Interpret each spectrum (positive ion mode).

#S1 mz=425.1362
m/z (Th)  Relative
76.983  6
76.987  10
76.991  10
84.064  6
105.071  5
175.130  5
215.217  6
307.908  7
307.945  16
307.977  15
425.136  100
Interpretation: No confident match or formula. tR 6.2 min.

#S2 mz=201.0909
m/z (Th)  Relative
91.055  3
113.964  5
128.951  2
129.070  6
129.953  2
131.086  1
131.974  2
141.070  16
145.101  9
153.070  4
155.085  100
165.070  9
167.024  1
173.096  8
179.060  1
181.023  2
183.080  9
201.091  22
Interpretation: Ion formula C13H13O2+; adduct and structure open. tR 5.7 min.

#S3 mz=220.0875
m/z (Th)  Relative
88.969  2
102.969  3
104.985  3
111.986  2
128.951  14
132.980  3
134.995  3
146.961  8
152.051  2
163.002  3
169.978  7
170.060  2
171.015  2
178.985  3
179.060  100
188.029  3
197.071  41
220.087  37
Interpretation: Unassigned. tR 5.9 min.

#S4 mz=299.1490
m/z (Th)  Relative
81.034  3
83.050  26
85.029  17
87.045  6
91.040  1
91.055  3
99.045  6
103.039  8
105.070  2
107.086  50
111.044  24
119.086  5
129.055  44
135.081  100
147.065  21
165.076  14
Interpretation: C15H23O6+; most likely C15H22O6 as [M+H]+. No structure assigned. tR 4.1 min.
Chance of each structure for C15H22O6 [M+H]+: Cc1ccc(C2OCC(O)C(C(O)C(O)CO)O2)cc1C: 11%; Cc1ccc(C2OC(CO)C(O)C(C(O)CO)O2)cc1C: 8%; Cc1ccc(C2OCC(O)C(C(O)C(O)CO)O2)c(C)c1: 6%; not listed: 75%

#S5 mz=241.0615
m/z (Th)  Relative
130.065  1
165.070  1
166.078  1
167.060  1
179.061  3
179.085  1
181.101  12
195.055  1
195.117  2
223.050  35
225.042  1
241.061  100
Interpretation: C13H9N2O3+; most likely C13H8N2O3 as [M+H]+. No structure assigned. tR 5.8 min.
Chance of each structure for C13H8N2O3 [M+H]+: 2-Hydroxyphenanzine-1-Carboxylic acid, O=C(O)c1c2[nH]c3ccccc3nc-2ccc1=O: 19%; 6-hydroxyphenazine-1-carboxylic acid, O=C(O)c1cccc2nc3c(O)cccc3nc12: 16%; 1,4-DPCA, O=C(O)c1c[nH]c2c(ccc3cccnc32)c1=O: 7%; not listed: 58%

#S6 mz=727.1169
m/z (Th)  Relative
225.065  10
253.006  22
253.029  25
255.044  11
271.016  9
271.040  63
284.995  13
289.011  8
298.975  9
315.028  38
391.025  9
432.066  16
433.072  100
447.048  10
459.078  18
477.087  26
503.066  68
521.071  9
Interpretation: Unknown. tR 5.5 min.

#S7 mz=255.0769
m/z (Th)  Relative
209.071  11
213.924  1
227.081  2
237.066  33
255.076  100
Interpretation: C14H11N2O3+; most likely C14H10N2O3 as [M+H]+. No structure assigned. tR 4.5 min.
Chance of each structure for C14H10N2O3 [M+H]+: 6-(hydroxymethyl)phenazine-1-carboxylic acid, O=C(O)c1cccc2nc3c(CO)cccc3nc12: 23%; not listed: 77%

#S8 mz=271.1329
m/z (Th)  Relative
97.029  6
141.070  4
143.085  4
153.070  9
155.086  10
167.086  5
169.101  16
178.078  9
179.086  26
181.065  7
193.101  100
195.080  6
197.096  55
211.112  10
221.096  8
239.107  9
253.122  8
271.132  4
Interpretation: Ion formula C17H19O3+; adduct and structure open. tR 6.6 min.

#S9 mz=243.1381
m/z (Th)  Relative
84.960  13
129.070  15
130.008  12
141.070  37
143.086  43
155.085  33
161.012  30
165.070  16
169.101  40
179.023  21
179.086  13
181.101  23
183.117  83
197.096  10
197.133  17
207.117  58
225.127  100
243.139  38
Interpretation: Ion formula C16H19O2+; adduct and structure open. tR 6.5 min.

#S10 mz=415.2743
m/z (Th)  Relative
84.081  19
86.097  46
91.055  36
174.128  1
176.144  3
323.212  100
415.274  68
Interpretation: C28H35N2O+; most likely C28H35N2O as [M]+. No structure assigned. tR 5.6 min.

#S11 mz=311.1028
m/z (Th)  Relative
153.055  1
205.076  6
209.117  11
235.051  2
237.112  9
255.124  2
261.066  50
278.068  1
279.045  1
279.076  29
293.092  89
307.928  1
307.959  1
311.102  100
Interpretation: C17H15N2O4+; most likely C17H14N2O4 as [M+H]+. No structure assigned. tR 6.4 min.
Chance of each structure for C17H14N2O4 [M+H]+: COC(=O)C(C)c1cccc2nc3c(C(=O)O)cccc3nc12 (in silico): 14%; COc1cc(C=Cc2nc3c(C(=O)O)cccc3[nH]2)ccc1O: 10%; not listed: 76%

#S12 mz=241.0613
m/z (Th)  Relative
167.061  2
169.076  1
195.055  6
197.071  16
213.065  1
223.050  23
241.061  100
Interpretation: C13H9N2O3+; most likely C13H8N2O3 as [M+H]+. No structure assigned. tR 5.1 min.
Chance of each structure for C13H8N2O3 [M+H]+: 2-oxo-1H-phenazine-1-carboxylic acid, O=C(O)C1C(=O)C=Cc2nc3ccccc3nc21: 19%; 6-Hydroxy-1-phenazinecarboxylic acid, O=C(O)c1cccc2nc3c(=O)cccc-3[nH]c12: 6%; not listed: 75%

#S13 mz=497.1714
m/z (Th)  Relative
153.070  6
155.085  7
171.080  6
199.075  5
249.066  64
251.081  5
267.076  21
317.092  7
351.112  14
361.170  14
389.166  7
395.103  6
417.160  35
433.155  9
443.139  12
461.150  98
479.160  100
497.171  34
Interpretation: Ion formula probably C29H25N2O6+. tR 6.5 min.

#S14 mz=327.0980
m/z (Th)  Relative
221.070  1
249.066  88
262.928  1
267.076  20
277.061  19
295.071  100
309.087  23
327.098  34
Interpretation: C17H15N2O5+; most likely C17H14N2O5 as [M+H]+. No structure assigned. tR 6.1 min.

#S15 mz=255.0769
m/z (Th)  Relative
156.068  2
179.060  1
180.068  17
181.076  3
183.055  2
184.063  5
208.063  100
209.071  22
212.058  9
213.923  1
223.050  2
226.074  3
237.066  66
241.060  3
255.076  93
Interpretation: C14H11N2O3+; most likely C14H10N2O3 as [M+H]+. No structure assigned. Class: Diazanaphthalenes. tR 5.0 min.
Chance of each structure for C14H10N2O3 [M+H]+: 6-methoxyphenazine-1-carboxylic acid, COc1cccc2nc3c(C(=O)O)cccc3nc12: 17%; not listed: 83%

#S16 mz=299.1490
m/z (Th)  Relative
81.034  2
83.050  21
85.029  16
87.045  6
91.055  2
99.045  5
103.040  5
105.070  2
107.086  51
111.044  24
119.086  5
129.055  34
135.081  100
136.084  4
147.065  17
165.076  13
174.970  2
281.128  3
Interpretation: C15H23O6+; most likely C15H22O6 as [M+H]+. No structure assigned. tR 6.5 min.
Chance of each structure for C15H22O6 [M+H]+: Cc1ccc(C2OCC(O)C(C(O)C(O)CO)O2)cc1C: 9%; Cc1ccc(C2OC(CO)C(O)C(C(O)CO)O2)cc1C: 8%; Cc1ccc(C2OCC(O)C(C(O)C(O)CO)O2)c(C)c1: 6%; not listed: 77%

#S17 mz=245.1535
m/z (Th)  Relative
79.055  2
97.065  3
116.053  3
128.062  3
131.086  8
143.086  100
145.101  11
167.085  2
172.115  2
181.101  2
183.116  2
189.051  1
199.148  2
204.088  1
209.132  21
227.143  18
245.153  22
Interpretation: Ion formula C16H21O2+; adduct and structure open. tR 6.5 min.

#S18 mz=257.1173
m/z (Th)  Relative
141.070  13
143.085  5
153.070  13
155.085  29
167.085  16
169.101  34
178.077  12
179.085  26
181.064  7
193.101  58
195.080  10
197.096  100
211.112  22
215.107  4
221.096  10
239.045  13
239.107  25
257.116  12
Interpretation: Ion formula C16H17O3+; adduct and structure open. tR 6.0 min.
Chance of each structure: 2-(6-oxo-7,8,9,10-tetrahydrophenanthren-8a-yl)acetic acid, O=C(O)CC12CCC(=O)C=C1c1ccccc1CC2 as [M+H]+: 7%; 3-[1-(2-carboxyethyl)-4H-naphthalen-1-yl]propanoic acid, O=C(O)CCC1(CCC(=O)O)C=CCc2ccccc21 as [M+H-H2O]+: 4%; 2-(4-methyl-1,2-dihydrobenzo[f]isochromen-4-yl)acetic acid, CC1(CC(=O)O)OCCc2c1ccc1ccccc21 as [M+H]+: 4%; O=C(O)CC1CC2CCc3ccccc3C2=CC1=O as [M+H]+: 3%; not listed: 82%

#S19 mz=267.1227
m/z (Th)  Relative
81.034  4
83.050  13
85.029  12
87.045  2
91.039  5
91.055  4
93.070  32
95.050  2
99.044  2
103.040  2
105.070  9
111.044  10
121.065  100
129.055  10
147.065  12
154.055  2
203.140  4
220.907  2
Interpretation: Ion formula C14H19O5+; adduct and structure open. tR 6.2 min.
Chance of each structure for C14H20O6 [M+H-H2O]+: Cc1ccc(C2OC(CO)C(O)C(C(O)CO)O2)cc1: 6%; Cc1ccc(C2OCC(O)C(C(O)C(O)CO)O2)cc1: 6%; not listed: 88%

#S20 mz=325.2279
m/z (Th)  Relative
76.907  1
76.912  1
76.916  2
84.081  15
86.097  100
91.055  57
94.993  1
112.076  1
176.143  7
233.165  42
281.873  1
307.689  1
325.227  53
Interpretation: [M]+ of Denatonium (C21H29N2O); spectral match. CC[N+](CC)(CC(=O)Nc1c(C)cccc1C)Cc1ccccc1. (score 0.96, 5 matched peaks). tR 4.6 min.

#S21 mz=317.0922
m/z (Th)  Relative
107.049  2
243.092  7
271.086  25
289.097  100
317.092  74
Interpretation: C19H13N2O3+; most likely C19H12N2O3 as [M+H]+. No structure assigned. tR 6.5 min.
Chance of each structure for C19H12N2O3 [M+H]+: 1-benzoyl-9H-pyrido[3,4-b]indole-3-carboxylic acid, O=C(O)c1cc2c([nH]c3ccccc32)c(C(=O)c2ccccc2)n1: 44%; O=Cc1c2[nH]c3ccc(O)cc3c2cc2[nH]c3ccc(O)cc3c12: 7%; O=Cc1c2[nH]c3ccc(O)cc3c2cc2[nH]c3c(O)cccc3c12: 7%; O=Cc1c2[nH]c3c(O)cccc3c2cc2[nH]c3ccc(O)cc3c12: 5%; not listed: 37%

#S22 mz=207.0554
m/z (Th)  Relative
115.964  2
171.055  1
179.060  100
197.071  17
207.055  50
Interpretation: Best structure, with high confidence: phenazine-1-carboxylic acid, O=C(O)c1cccc2nc3ccccc3nc12 (C13H8N2O2, [M+H-H2O]+). tR 5.6 min.
Chance of each structure for C13H8N2O2 [M+H-H2O]+: phenazine-1-carboxylic acid, O=C(O)c1cccc2nc3ccccc3nc12: 96%; not listed: 4%

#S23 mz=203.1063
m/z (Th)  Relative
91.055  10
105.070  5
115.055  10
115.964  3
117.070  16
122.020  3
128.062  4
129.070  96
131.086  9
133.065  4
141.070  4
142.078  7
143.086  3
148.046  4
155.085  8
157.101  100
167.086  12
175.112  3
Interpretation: Ion formula C13H15O2+; adduct and structure open. tR 5.8 min.

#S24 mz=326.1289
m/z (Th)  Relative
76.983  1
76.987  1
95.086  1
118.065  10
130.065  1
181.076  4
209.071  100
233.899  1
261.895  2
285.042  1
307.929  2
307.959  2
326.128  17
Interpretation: C21H16N3O+; most likely C21H15N3O as [M+H]+. No structure assigned. tR 6.5 min.
Chance of each structure for C21H15N3O [M+H]+: 4-(1H-indol-3-ylmethyl)-6H-azepino[4,5-b]indol-5-one, O=c1c(Cc2c[nH]c3ccccc23)nccc2c1[nH]c1ccccc12: 26%; Cn1cc(C=C(C#N)C(=O)c2c[nH]c3ccccc23)c2ccccc21: 5%; not listed: 69%

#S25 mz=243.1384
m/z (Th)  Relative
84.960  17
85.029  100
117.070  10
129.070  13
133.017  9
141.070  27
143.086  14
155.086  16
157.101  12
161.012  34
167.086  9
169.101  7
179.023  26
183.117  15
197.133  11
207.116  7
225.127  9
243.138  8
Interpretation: Ion formula C16H19O2+; adduct and structure open. tR 6.1 min.

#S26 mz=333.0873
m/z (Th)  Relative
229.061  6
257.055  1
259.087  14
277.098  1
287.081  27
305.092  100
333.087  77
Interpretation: C19H13N2O4+; most likely C19H12N2O4 as [M+H]+. No structure assigned. Class: Harmala alkaloids. tR 6.1 min.
Chance of each structure for C19H12N2O4 [M+H]+: O=C(O)c1cc2c([nH]c3ccccc32)c(C(=O)c2ccc(O)cc2)n1 (in silico): 18%; not listed: 82%

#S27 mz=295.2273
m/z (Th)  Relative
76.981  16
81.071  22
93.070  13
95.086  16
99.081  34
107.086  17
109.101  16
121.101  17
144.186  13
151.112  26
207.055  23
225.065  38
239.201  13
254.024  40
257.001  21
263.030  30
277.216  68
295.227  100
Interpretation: Ion formula C18H31O3+; adduct and structure open. tR 5.9 min.

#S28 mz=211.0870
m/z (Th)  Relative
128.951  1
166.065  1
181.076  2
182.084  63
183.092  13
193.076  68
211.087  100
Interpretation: C13H11N2O+; most likely C13H10N2O as [M+H]+. No structure assigned. tR 4.9 min.
Chance of each structure for C13H10N2O [M+H]+: OC=Cc1nccc2c1[nH]c1ccccc12 (in silico): 7%; 2-(9H-pyrido[3,4-b]indol-4-yl)acetaldehyde, O=CCc1cncc2[nH]c3ccccc3c12: 3%; not listed: 90%

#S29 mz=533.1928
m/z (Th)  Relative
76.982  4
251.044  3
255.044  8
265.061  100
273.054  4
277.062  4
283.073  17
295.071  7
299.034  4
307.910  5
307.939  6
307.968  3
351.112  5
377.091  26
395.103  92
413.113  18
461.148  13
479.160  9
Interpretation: Not annotated. tR 5.9 min.

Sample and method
Organism or sample type: Pseudomonas chlororaphis
Acquired on: Q-Exactive
Strain: SMMP3
Data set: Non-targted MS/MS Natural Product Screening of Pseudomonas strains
